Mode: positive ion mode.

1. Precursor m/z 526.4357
strong (>30%): 89.060
medium (5-30%): 86.094 133.084 219.176 239.148 [C10H23O6+] 327.202 [C14H31O8+] 526.436 [C27H60NO8+ (precursor)]
weak (<5%): 249.148 [C15H21O3+]
Identity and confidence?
C27H60NO8+; most likely C27H56O8 as [M+NH4]+. No structure assigned. Likely class: Organooxygen compounds. Estimated probability 0.95. Observed at 782 s.
Candidates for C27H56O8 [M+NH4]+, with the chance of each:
  CCCCCCCCCCCCCOCCOCCOCCOCCOCCOCCOCCO: 19%
  CCCCCCCCCCCC(C)OCCOCCOCCOCCOCCOCCOCCO (in silico): 10%
  something else: 71%

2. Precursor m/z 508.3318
strong (>30%): 73.064 [C4H9O+] 135.080 [C9H11O+] 209.117 [C12H17O3+] 251.165 [C15H23O3+]
medium (5-30%): 75.044 [C3H7O2+] 149.063 173.098 252.166 255.734 323.165
weak (<5%): 327.194
What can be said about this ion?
C28H46NO7+; most likely C28H42O7 as [M+NH4]+. No structure assigned. Likely class: Benzene and substituted derivatives. Estimated probability 0.96. Observed at 787 s.
Candidates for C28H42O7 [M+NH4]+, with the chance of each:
  COCC(C)OCC(O)COc1ccc(C(C)(C)c2ccc(OCC(O)COC(C)C)cc2)cc1 (in silico): 16%
  something else: 84%

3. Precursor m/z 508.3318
strong (>30%): 209.117 [C12H17O3+] 251.165 [C15H23O3+]
medium (5-30%): 73.064 [C4H9O+] 133.063 135.076 173.095 [C12H13O+] 189.090 [C12H13O2+] 281.175 [C16H25O4+] 377.195 [C21H29O6+] 491.307
weak (<5%): 282.174
What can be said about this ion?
C28H46NO7+; most likely C28H42O7 as [M+NH4]+. No structure assigned. Likely class: Benzene and substituted derivatives. Estimated probability 0.96. Observed at 787 s.
Candidates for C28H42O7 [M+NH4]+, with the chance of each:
  COCC(C)OCC(O)COc1ccc(C(C)(C)c2ccc(OCC(O)COC(C)C)cc2)cc1 (in silico): 16%
  something else: 84%

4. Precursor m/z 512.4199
strong (>30%): 327.200 [C14H31O8+]
medium (5-30%): 89.061 177.110 263.122 495.389 [C26H55O8+] 496.397 512.419 [C26H58NO8+ (precursor)]
Annotation?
C26H58NO8+; most likely C26H54O8 as [M+NH4]+. No structure assigned. Likely class: Organooxygen compounds. Estimated probability 0.95. Observed at 789 s.
Candidates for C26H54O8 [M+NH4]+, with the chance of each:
  Dodecylheptaglycol, CCCCCCCCCCCCOCCOCCOCCOCCOCCOCCOCCO: 14%
  CCCCCCCCCCC(C)OCCOCCOCCOCCOCCOCCOCCO (in silico): 7%
  CCCCCCCC(CCCC)OCCOCCOCCOCCOCCOCCOCCO: 6%
  something else: 73%

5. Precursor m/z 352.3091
strong (>30%): 71.085 [C5H11+] 89.059 195.122 [C8H19O5+]
medium (5-30%): 85.102 [C6H13+] 87.044 [C4H7O2+] 89.085 133.087 151.097 [C6H15O4+] 171.100 [C9H15O3+] 177.111 196.128 335.278 [C18H39O5+] 336.284
weak (<5%): 107.073
What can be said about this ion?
C18H42NO5+; most likely C18H38O5 as [M+NH4]+. No structure assigned. Likely class: Organooxygen compounds. Estimated probability 0.94. Observed at 791 s.
Candidates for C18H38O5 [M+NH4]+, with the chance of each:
  2-[2-[2-(2-decoxyethoxy)ethoxy]ethoxy]ethanol, CCCCCCCCCCOCCOCCOCCOCCO: 19%
  2-[2-[2-[2-(8-methylnonoxy)ethoxy]ethoxy]ethoxy]ethanol, CC(C)CCCCCCCOCCOCCOCCOCCO: 5%
  something else: 76%

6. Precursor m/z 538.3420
strong (>30%): 281.174 [C16H25O4+]
medium (5-30%): 73.066 [C4H9O+] 117.069 [C9H9+] 173.096 [C12H13O+] 175.108 209.115 231.138 [C15H19O2+] 282.180 298.342 341.174 381.198
weak (<5%): 74.097 161.095 [C11H13O+]
Annotation?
C29H48NO8+; most likely C29H44O8 as [M+NH4]+. No structure assigned. Likely class: Benzene and substituted derivatives. Estimated probability 0.93. Observed at 798 s.
Candidates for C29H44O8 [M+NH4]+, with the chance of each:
  COCC(C)OCC(O)COc1ccc(C(C)(C)c2ccc(OCC(O)COC(C)COC)cc2)cc1 (in silico): 20%
  something else: 80%

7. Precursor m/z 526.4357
strong (>30%): 60.055 89.059 133.084
medium (5-30%): 73.064 [C4H9O+] 85.065 [C5H9O+] 129.055 [C6H9O3+] 240.151 283.170 327.200 [C14H31O8+]
weak (<5%): 339.286
Identity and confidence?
C27H60NO8+; most likely C27H56O8 as [M+NH4]+. No structure assigned. Likely class: Organooxygen compounds. Estimated probability 0.93. Observed at 799 s.
Candidates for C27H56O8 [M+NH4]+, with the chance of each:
  CCCCCCCCCCCCCOCCOCCOCCOCCOCCOCCOCCO: 30%
  CC(C)CCCCCCCCCCOCCOCCOCCOCCOCCOCCOCCO: 7%
  CCCCCCCCCCCC(C)OCCOCCOCCOCCOCCOCCOCCO (in silico): 4%
  something else: 59%

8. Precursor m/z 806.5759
strong (>30%): 184.072 [C9H12O4+•] 806.567 [C46H81NO8P+ (precursor)]
medium (5-30%): 132.103 417.841
weak (<5%): 133.085 144.136 185.100 415.845 533.447 665.575
Identity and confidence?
[M+H]+ of PC 38:6, C46H80NO8P (rule-based lipid annotation). Observed at 802 s.

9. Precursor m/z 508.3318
strong (>30%): 209.118 [C12H17O3+] 251.164 [C15H23O3+]
medium (5-30%): 73.064 [C4H9O+] 117.090 [C6H13O2+] 135.081 173.095 [C12H13O+] 193.125 252.143 [C10H22NO6+] 252.168 281.173 [C16H25O4+]
weak (<5%): 157.167 474.152 491.308
Annotation?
C28H46NO7+; most likely C28H42O7 as [M+NH4]+. No structure assigned. Likely class: Benzene and substituted derivatives. Estimated probability 0.96. Observed at 805 s.
Candidates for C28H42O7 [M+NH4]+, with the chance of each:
  COCC(C)OCC(O)COc1ccc(C(C)(C)c2ccc(OCC(O)COC(C)C)cc2)cc1 (in silico): 16%
  something else: 84%

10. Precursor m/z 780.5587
strong (>30%): 780.554 [C44H79NO8P+ (precursor)]
medium (5-30%): 184.071 228.979 352.978 360.358 361.378 474.995 492.933 613.802 638.082 640.894 658.960 697.963 698.874 712.874 737.305 762.617
weak (<5%): 148.038 [C8H6NO2+]
What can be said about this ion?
Fragments are those of a phosphatidylcholine. Mass fits PC 36:5, C44H78NO8P, as [M+H]+. Observed at 818 s.

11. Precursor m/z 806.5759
strong (>30%): 184.073 [C5H15NO4P+] 806.573 [C46H81NO8P+ (precursor)]
medium (5-30%): 186.993 227.993 269.002 269.034 314.982 360.365 374.960 388.394 [C27H50N+] 474.999 561.176 585.913 599.020 666.546 798.519
weak (<5%): 361.370 516.049
What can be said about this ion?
Level 3: PC 38:6 | C46H80NO8P | [M+H]+. Observed at 820 s.

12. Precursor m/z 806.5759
strong (>30%): 184.072 [C5H15NO4P+] 360.361 [C25H46N+] 388.394 [C27H50N+] 806.570 [C46H81NO8P+ (precursor)]
medium (5-30%): 185.074 228.982 268.996 270.137 [C14H23O3P+•] 360.998 395.972 557.002 558.005 560.966 641.964 681.025 698.032 723.980 769.307
Best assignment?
[M+H]+ of PC 38:6, C46H80NO8P (rule-based lipid annotation). Sum composition; the individual chains are not resolved. Observed at 820 s.

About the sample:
Instrument: 6560 Q-TOF LC/MS
Study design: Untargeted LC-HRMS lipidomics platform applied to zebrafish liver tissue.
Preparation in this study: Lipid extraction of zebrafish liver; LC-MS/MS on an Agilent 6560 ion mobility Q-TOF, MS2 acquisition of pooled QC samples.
Run type: pooled QC
Title: Lipidomics of zebrafish liver tissues
MassIVE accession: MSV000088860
